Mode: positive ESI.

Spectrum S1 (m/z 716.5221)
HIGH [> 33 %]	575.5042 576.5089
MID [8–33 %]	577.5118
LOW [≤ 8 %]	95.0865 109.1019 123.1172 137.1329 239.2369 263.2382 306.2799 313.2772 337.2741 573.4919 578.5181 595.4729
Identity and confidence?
Lipid: PE 34:2 (C39H74NO8P, [M+H]+). tR 555 s.
Peak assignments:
- 575.5042 C37H67O4+
- 306.2799 C20H36NO+
- 263.2382 C18H31O+
- 239.2369 C16H31O+

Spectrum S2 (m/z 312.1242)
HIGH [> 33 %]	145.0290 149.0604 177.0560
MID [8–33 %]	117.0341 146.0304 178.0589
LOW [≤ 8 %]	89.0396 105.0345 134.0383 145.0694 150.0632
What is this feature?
Composition C18H18NO4+; not identified further. Confidence 1.00. tR 231 s.
Peak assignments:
- 177.0560 C10H9O3+
- 149.0604 C9H9O2+
- 145.0290 C9H5O2+
- 117.0341 C8H5O+
- 105.0345 C7H5O+

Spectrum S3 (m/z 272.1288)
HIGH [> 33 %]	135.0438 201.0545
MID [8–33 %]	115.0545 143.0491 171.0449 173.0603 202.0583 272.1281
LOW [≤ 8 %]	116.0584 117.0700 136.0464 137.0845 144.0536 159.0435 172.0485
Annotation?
Neutral formula C16H17NO3 ([M+H]+); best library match Piperyline, SMILES O=C(C=CC=Cc1ccc2c(c1)OCO2)N1CCCC1. tR 334 s.
Peak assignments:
- 272.1281 C16H18NO3+ (precursor)
- 201.0545 C12H9O3+ (piece *C(=O)C=CC=Cc1ccc2c(c1)OCO2)
- 173.0603 C11H9O2+ (piece *C=CC=Cc1ccc2c(c1)OCO2)
- 171.0449 C11H7O2+
- 143.0491 C10H7O+
- 135.0438 C8H7O2+
- 117.0700 C9H9+
- 115.0545 C9H7+

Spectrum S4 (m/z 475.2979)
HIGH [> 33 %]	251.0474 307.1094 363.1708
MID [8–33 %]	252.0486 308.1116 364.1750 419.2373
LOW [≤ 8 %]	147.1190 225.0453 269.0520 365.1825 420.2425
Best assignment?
Likely formula C28H43O4P ([M+H]+, ion C28H44O4P+). Confidence 0.90. tR 497 s.
Candidates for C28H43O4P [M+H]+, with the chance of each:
- bis(2,4-ditert-butylphenyl) hydrogen phosphate, CC(C)(C)c1ccc(OP(=O)(O)Oc2ccc(C(C)(C)C)cc2C(C)(C)C)c(C(C)(C)C)c1 (0.30)
- bis(2,6-ditert-butylphenyl) hydrogen phosphate, CC(C)(C)c1cccc(C(C)(C)C)c1OP(=O)(O)Oc1c(C(C)(C)C)cccc1C(C)(C)C (0.07)
- CC(C)(C)CC(C)(C)c1ccc(OP(=O)(O)Oc2ccc(C(C)(C)CC(C)(C)C)cc2)cc1 (0.04)
- bis(3,5-ditert-butylphenyl) hydrogen phosphate, CC(C)(C)c1cc(OP(=O)(O)Oc2cc(C(C)(C)C)cc(C(C)(C)C)c2)cc(C(C)(C)C)c1 (0.03)
- other (0.56)
Peak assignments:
- 419.2373 C24H36O4P+
- 307.1094 C16H20O4P+
- 251.0474 C12H12O4P+

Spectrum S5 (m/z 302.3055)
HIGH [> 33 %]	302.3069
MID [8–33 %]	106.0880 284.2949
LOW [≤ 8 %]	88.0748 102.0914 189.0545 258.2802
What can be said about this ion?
Composition C18H40NO2+; not identified further. Confidence 1.00. tR 386 s.
Peak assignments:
- 302.3069 C18H40NO2+ (precursor)
- 284.2949 C18H38NO+
- 258.2802 C16H36NO+

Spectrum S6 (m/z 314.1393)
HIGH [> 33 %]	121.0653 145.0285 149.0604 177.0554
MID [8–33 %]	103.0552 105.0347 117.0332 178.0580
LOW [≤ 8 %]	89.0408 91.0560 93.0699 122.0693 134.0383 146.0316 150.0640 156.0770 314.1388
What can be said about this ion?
Level 2: feruloyltyramine | C18H19NO4 | [M+H]+ | COc1cc(C=CC(=O)NCCc2ccc(O)cc2)ccc1O. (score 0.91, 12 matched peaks). tR 267 s.
Peak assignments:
- 314.1388 C18H20NO4+ (precursor)
- 177.0554 C10H9O3+ feruloyl acylium
- 149.0604 C9H9O2+ (piece *C=Cc1ccc(O)c(OC)c1)
- 145.0285 C9H5O2+
- 121.0653 C8H9O+ (piece *CCc1ccc(O)cc1)
- 117.0332 C8H5O+
- 103.0552 C8H7+
- 93.0699 C7H9+

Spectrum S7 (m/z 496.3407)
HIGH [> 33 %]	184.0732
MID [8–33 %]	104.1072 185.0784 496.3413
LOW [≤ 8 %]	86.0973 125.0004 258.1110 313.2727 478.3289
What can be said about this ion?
lysophosphatidylcholine; LPC 16:0; C24H50NO7P; [M+H]+. tR 422 s.
Peak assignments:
- 496.3413 C24H51NO7P+ (precursor)
- 258.1110 C8H21NO6P+
- 184.0732 C5H15NO4P+
- 125.0004 C2H6O4P+
- 104.1072 C5H14NO+

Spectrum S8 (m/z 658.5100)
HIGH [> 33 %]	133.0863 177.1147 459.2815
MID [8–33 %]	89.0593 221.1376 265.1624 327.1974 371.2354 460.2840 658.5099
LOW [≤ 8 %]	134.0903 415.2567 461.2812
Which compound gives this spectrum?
Composition C33H72NO11+; not identified further. Confidence 0.92. tR 484 s.
Peak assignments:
- 658.5099 C33H72NO11+ (precursor)
- 459.2815 C20H43O11+
- 415.2567 C18H39O10+
- 327.1974 C21H27O3+
- 177.1147 C11H15NO+•
- 133.0863 C6H13O3+
- 89.0593 C4H9O2+

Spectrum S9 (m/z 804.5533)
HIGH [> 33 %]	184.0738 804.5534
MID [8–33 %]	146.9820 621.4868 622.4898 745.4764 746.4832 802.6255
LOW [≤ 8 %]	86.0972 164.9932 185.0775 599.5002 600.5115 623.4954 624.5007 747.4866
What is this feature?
Composition C44H80NNaO8P+; not identified further. Confidence 0.98. tR 571 s.
Peak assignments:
- 804.5534 C44H80NNaO8P+ (precursor)
- 146.9820 C2H5NaO4P+

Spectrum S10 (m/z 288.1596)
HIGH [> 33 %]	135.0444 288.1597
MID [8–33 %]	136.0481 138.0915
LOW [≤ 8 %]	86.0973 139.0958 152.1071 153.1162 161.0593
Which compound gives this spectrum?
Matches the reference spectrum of Piperanine. Formula C17H21NO3, ion [M+H]+, structure O=C(C=CCCc1ccc2c(c1)OCO2)N1CCCCC1. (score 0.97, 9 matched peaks). tR 357 s.
Peak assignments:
- 288.1597 C17H22NO3+ (precursor)
- 161.0593 C10H9O2+
- 152.1071 C9H14NO+ (piece *CC=CC(=O)N1CCCCC1)
- 138.0915 C8H12NO+ (piece *C=CC(=O)N1CCCCC1)
- 135.0444 C8H7O2+ methylenedioxybenzyl or methoxybenzoyl

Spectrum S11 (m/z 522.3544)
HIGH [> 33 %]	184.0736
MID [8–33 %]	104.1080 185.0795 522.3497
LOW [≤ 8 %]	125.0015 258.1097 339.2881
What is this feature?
Lipid: LPC 18:1 (C26H52NO7P, [M+H]+). tR 432 s.
Peak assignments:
- 258.1097 C8H21NO6P+
- 184.0736 C5H15NO4P+
- 104.1080 C5H14NO+

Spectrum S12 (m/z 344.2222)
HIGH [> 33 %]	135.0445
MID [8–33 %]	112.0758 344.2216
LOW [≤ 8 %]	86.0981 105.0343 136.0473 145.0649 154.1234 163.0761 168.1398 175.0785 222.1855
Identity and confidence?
Level 2: Piperolein B | C21H29NO3 | [M+H]+ | c1cc2c(cc1C=CCCCCCCC(=O)N1CCCCC1)OCO2. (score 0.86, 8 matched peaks). tR 443 s.
Peak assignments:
- 344.2216 C21H30NO3+ (precursor)
- 222.1855 C14H24NO+ (piece *C=CCCCCCCC(=O)N1CCCCC1)
- 154.1234 C9H16NO+ (piece *CCCC(=O)N1CCCCC1)
- 145.0649 C10H9O+
- 135.0445 C8H7O2+
- 112.0758 C6H10NO+ (piece *C(=O)N1CCCCC1)

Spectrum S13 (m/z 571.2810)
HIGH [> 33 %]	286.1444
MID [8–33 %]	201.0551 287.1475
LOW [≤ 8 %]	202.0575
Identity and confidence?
Composition C34H39N2O6+; not identified further. Class: Benzodioxoles. Confidence 1.00. tR 363 s.
Peak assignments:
- 286.1444 C17H20NO3+
- 201.0551 C12H9O3+

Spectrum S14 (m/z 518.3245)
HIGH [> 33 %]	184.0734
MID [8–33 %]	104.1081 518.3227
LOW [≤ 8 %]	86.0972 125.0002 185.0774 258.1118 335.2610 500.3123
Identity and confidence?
Level 3: LPC 18:3 | C26H48NO7P | [M+H]+. tR 391 s.
Peak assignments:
- 518.3227 C26H49NO7P+ (precursor)
- 184.0734 C5H15NO4P+
- 125.0002 C2H6O4P+
- 104.1081 C5H14NO+
- 86.0972 C5H12N+

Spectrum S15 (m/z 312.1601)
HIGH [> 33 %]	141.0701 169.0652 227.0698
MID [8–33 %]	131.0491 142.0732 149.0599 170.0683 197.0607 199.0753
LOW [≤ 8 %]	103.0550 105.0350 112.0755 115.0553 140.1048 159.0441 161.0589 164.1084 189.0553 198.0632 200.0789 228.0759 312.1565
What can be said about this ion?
Composition C19H22NO3+; not identified further. Class: Benzodioxoles. Confidence 1.00. tR 392 s.
Peak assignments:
- 199.0753 C13H11O2+
- 197.0607 C13H9O2+
- 189.0553 C11H9O3+
- 169.0652 C12H9O+
- 149.0599 C9H9O2+
- 141.0701 C11H9+
- 131.0491 C9H7O+
- 112.0755 C6H10NO+
- 103.0550 C8H7+

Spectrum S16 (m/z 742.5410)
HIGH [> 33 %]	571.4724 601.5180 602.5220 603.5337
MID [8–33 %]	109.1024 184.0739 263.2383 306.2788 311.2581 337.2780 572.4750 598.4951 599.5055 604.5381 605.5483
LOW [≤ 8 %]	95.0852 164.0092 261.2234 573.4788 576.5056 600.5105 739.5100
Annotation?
Composition C41H77NO8P+; not identified further. Confidence 0.99. tR 573 s.
Peak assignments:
- 603.5337 C39H71O4+
- 601.5180 C39H69O4+
- 599.5055 C39H67O4+
- 598.4951 C35H69NO4P+
- 571.4724 C37H63O4+
- 337.2780 C24H35N+•
- 311.2581 C19H35O3+
- 306.2788 C20H36NO+
- 263.2383 C18H31O+
- 261.2234 C18H29O+
- 184.0739 C5H15NO4P+
- 109.1024 C8H13+
- 95.0852 C7H11+

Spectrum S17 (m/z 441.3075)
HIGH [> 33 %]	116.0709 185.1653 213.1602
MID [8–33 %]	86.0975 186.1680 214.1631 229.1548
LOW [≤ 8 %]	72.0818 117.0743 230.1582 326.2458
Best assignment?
Likely formula C22H40N4O5 ([M+H]+, ion C22H41N4O5+). Confidence 1.00. tR 242 s.
Peak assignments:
- 229.1548 C11H21N2O3+
- 213.1602 C11H21N2O2+
- 185.1653 C10H21N2O+
- 116.0709 C5H10NO2+
- 86.0975 C5H12N+

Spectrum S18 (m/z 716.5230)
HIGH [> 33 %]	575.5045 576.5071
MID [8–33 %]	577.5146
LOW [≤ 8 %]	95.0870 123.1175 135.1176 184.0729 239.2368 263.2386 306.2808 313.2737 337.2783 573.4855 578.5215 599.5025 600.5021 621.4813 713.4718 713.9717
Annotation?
[M+H]+ of PE 34:2, C39H74NO8P (rule-based lipid annotation). tR 591 s.
Peak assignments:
- 575.5045 C37H67O4+
- 313.2737 C19H37O3+
- 239.2368 C16H31O+

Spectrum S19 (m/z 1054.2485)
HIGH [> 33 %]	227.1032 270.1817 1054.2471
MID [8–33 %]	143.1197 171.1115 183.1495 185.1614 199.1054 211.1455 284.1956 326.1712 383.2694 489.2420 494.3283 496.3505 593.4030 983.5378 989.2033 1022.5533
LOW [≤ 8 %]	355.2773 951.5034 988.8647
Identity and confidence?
No confident match or formula. tR 328 s.

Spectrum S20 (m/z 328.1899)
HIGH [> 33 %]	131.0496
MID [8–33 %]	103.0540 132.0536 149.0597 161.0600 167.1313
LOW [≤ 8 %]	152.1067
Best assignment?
Composition C20H26NO3+; not identified further. Confidence 1.00. tR 410 s.
Peak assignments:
- 161.0600 C10H9O2+
- 152.1067 C9H14NO+
- 149.0597 C9H9O2+
- 131.0496 C9H7O+
- 103.0540 C8H7+

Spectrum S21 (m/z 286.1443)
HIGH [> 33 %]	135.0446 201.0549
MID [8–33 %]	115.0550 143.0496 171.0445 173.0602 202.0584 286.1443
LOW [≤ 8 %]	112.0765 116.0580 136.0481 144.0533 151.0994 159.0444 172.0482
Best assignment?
Piperine, C17H19NO3, [M+H]+, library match (level 2). SMILES O=C(C=CC=Cc1ccc2c(c1)OCO2)N1CCCCC1. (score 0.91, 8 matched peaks). tR 362 s.
Peak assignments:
- 286.1443 C17H20NO3+ (precursor)
- 201.0549 C12H9O3+ (piece *C(=O)C=CC=Cc1ccc2c(c1)OCO2)
- 173.0602 C11H9O2+ (piece *C=CC=Cc1ccc2c(c1)OCO2)
- 171.0445 C11H7O2+
- 159.0444 C10H7O2+
- 143.0496 C10H7O+
- 135.0446 C8H7O2+
- 115.0550 C9H7+
- 112.0765 C6H10NO+ (piece *C(=O)N1CCCCC1)

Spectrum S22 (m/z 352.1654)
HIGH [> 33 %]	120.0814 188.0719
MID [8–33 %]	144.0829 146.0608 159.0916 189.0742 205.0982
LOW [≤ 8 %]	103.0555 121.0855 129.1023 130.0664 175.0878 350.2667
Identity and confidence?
Level 2: H-phe-trp-oh | C20H21N3O3 | [M+H]+ | NC(Cc1ccccc1)C(=O)NC(Cc1c[nH]c2ccccc12)C(=O)O. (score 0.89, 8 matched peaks). tR 230 s.
Peak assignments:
- 205.0982 C11H13N2O2+ (piece *NC(Cc1c[nH]c2ccccc12)C(=O)O)
- 188.0719 C11H10NO2+ (piece *C(Cc1c[nH]c2ccccc12)C(=O)O)
- 175.0878 C10H11N2O+
- 159.0916 C10H11N2+ tryptophan immonium
- 146.0608 C9H8NO+
- 130.0664 C9H8N+ indolylmethyl (quinolinium)
- 120.0814 C8H10N+ phenylalanine immonium
- 103.0555 C8H7+

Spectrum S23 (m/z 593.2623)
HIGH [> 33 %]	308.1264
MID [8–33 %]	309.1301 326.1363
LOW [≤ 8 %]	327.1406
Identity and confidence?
Composition C34H38N2NaO6+; not identified further. Confidence 0.96. tR 362 s.
Peak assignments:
- 326.1363 C17H21NNaO4+
- 308.1264 C17H19NNaO3+

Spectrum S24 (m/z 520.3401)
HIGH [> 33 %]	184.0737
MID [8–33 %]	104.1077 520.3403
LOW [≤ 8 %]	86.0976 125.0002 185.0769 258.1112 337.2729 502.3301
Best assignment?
Level 3: LPC 18:2 | C26H50NO7P | [M+H]+. tR 409 s.
Peak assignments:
- 520.3403 C26H51NO7P+ (precursor)
- 502.3301 C26H49NO6P+
- 184.0737 C5H15NO4P+
- 125.0002 C2H6O4P+
- 104.1077 C5H14NO+

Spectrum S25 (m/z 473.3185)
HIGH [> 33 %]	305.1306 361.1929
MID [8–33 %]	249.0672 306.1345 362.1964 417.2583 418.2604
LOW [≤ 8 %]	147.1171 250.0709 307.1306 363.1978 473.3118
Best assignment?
Likely formula C29H45O3P ([M+H]+, ion C29H46O3P+). Confidence 0.94. tR 588 s.
Candidates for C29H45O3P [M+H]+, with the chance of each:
- CC(C)(C)c1ccc(OP(C)(=O)Oc2ccc(C(C)(C)C)cc2C(C)(C)C)c(C(C)(C)C)c1 (0.25)
- bis(2,4-ditert-butylphenyl) methyl phosphite, COP(Oc1ccc(C(C)(C)C)cc1C(C)(C)C)Oc1ccc(C(C)(C)C)cc1C(C)(C)C (0.14)
- Cc1cc(C(C)(C)C)c(OP(O)Oc2ccc(C(C)(C)C)cc2C(C)(C)C)c(C(C)(C)C)c1 (0.11)
- other (0.50)
Peak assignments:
- 417.2583 C25H38O3P+
- 361.1929 C21H30O3P+
- 305.1306 C17H22O3P+
- 249.0672 C13H14O3P+

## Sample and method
Source given for the study: food metagenome
Acquired on: maXis
Study design: Untargeted LC-MS/MS metabolomics of a plate of diverse complex food samples from the Global FoodOmics project. Each run is a different food item extracted with ethanol; no treatment comparison is designed.
Preparation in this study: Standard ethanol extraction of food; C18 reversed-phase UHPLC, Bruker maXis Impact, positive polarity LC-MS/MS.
Method: C18 RP-UHPLC, positive polarity, maXis Impact
Extract: ethanol
Material: food
Food item: Potato
Data set: GFOP - Food - Plate9 complex
